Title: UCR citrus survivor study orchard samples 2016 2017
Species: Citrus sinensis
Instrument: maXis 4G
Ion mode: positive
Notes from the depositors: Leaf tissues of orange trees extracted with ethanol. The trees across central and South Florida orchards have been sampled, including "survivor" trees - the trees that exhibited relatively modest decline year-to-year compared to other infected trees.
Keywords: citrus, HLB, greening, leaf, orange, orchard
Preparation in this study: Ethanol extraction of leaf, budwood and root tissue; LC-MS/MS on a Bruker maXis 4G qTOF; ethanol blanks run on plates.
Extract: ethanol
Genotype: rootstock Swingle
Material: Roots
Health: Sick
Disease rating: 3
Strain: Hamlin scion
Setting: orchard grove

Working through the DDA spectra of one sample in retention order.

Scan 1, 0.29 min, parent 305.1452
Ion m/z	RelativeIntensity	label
305.1453	100	C11H21N4O6+ (precursor)
200.0915	16	C9H14NO4+
130.0979	9	C5H12N3O+
175.1182	6	C6H15N4O2+
130.0488	5	C5H8NO3+
287.1328	5	C11H19N4O5+ loss of H2O
154.0864	5	C8H12NO2+
156.0987	4
116.0709	4	C5H10NO2+
246.0993	3
158.0939	3
144.1023	3
287.0989	3
201.0925	2
174.1100	2
189.0228	2
231.0410	2
114.0502	2
288.1366	2
113.0868	1
160.1017	1
181.0980	1	C9H13N2O2+
What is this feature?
Tentative: Nopaline (C11H20N4O6, [M+H]+), N=C(N)NCCCC(NC(CCC(=O)O)C(=O)O)C(=O)O, or a close isomer.

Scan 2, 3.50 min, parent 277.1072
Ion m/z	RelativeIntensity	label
259.0970	100	C15H15O4+ loss of H2O
229.0475	32	C13H9O4+ loss of C2H8O
234.9516	28
277.1057	22	C15H17O5+ (precursor)
252.9636	18
260.1017	14
227.0677	12
257.9693	10
219.0651	8	C12H11O4+ loss of C3H6O
244.0730	8
198.9328	7
216.9481	6
201.0602	6
187.0531	5
236.9618	5
241.0862	5	C15H13O3+ loss of 2 H2O
253.9565	5
213.0518	4
258.0929	4
147.0425	4	C9H7O2+
Best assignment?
Ion C15H17O5+, likely [M+H]+ of C15H16O5; structure open. Likely class: Coumarins and derivatives. Confidence 0.93.

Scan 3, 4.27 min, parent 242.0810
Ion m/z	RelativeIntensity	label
242.0811	100	C14H12NO3+ (precursor)
227.0578	12
200.0717	2	C12H10NO2+ loss of C2H2O
228.0619	2
172.0758	1	C11H10NO+ loss of C3H2O2
214.0873	1	C13H12NO2+ loss of CO
196.0775	1
174.0879	1
173.0787	1
168.0811	1	C12H10N+ loss of C2H2O3
131.0506	1
171.0687	1
186.0539	1	C11H8NO2+ loss of C3H4O
181.0546	1
185.0443	1
191.9422	1
220.9472	1
What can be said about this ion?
Ion C14H12NO3+, likely [M+H]+ of C14H11NO3; structure open. Likely class: Quinolines and derivatives. Confidence 0.98.
Chance of each structure for C14H11NO3 [M+H]+: 1,3-dihydroxy-N-methylacridone, Cn1c2ccccc2c(=O)c2c(O)cc(O)cc21 (49%) | 3,8-dihydroxy-5-methylphenanthridin-6-one, Cn1c(=O)c2cc(O)ccc2c2ccc(O)cc21 (6%) | 1,3-dihydroxy-8-methyl-10H-acridin-9-one, Cc1cccc2[nH]c3cc(O)cc(O)c3c(=O)c12 (5%) | other (40%)

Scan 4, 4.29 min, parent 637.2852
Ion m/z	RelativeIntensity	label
475.2334	100	C26H35O8+
415.2097	43	C24H31O6+
476.2390	25
371.1833	14	C22H27O5+
416.2184	9
397.2039	9
457.2280	8	C19H37O12+
161.0601	8	C10H9O2+
372.1937	5
379.2053	5
369.1992	5
351.1910	4
353.1782	4	C15H29O9+
279.1713	4
439.2134	4
Identity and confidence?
Ion C32H45O13+, likely [M+H]+ of C32H44O13; structure open. Confidence 0.90.

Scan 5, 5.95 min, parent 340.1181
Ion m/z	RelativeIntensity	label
340.1174	100	C19H18NO5+ (precursor)
310.0701	27	C17H12NO5+ loss of C2H6
284.0547	7	C15H10NO5+ loss of C4H8
325.0944	5
311.0739	4
264.0673	3	C16H10NO3+ loss of C3H8O2
308.0930	2	C18H14NO4+ loss of CH4O
282.0685	2
338.1049	2
324.0913	2
297.0660	1
280.0650	1
292.0655	1
295.0614	1	C17H11O5+ loss of C2H7N
Best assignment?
Ion C19H18NO5+, likely [M+H]+ of C19H17NO5; structure open. Likely class: Quinolines and derivatives. Confidence 0.94.
Chance of each structure for C19H17NO5 [M+H]+: COc1c(O)ccc2c(=O)c3c(O)cc4c(c3[nH]c12)C=CC(C)(C)O4 (20%) | Citracridone III, Cn1c2c(O)c(O)ccc2c(=O)c2c(O)cc3c(c21)C=CC(C)(C)O3 (5%) | other (75%)

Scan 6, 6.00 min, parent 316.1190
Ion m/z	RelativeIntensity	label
316.1173	100	C17H18NO5+ (precursor)
286.0714	49	C15H12NO5+ loss of C2H6
149.0605	10	C9H9O2+
284.0560	10
287.0788	10
243.0500	6
258.0760	5	C14H12NO4+ loss of C3H6O
288.0775	3
285.0618	3
301.0967	3
298.2769	3
272.0906	2	C15H14NO4+ loss of C2H4O
312.2809	2
Annotation?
Ion C17H18NO5+, likely [M+H]+ of C17H17NO5; structure open. Confidence 0.94.

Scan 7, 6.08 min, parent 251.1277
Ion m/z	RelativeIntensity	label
195.0652	100	C10H11O4+ loss of C4H8
196.0680	13
251.1281	12	C14H19O4+ (precursor)
Annotation?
Ion C14H19O4+, likely [M+H]+ of C14H18O4; structure open. Confidence 0.96.

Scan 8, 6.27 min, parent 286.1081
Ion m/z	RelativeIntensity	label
286.1071	100	C16H16NO4+ (precursor)
271.0833	19
270.0758	12	C15H12NO4+ loss of CH4
242.0807	8	C14H12NO3+ loss of C2H4O
241.0715	7
243.0881	4
228.0660	2	C13H10NO3+ loss of C3H6O
256.0621	2	C14H10NO4+ loss of C2H6
272.0860	2
212.0706	2	C13H10NO2+ loss of C3H6O2
199.0587	1
200.0681	1
214.0882	1
229.0812	1
215.0922	1
271.0295	1
183.0671	1
255.0855	1
198.0516	1
209.0662	1
253.0762	1
What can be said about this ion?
Ion C16H16NO4+, likely [M+H]+ of C16H15NO4; structure open. Confidence 0.95.
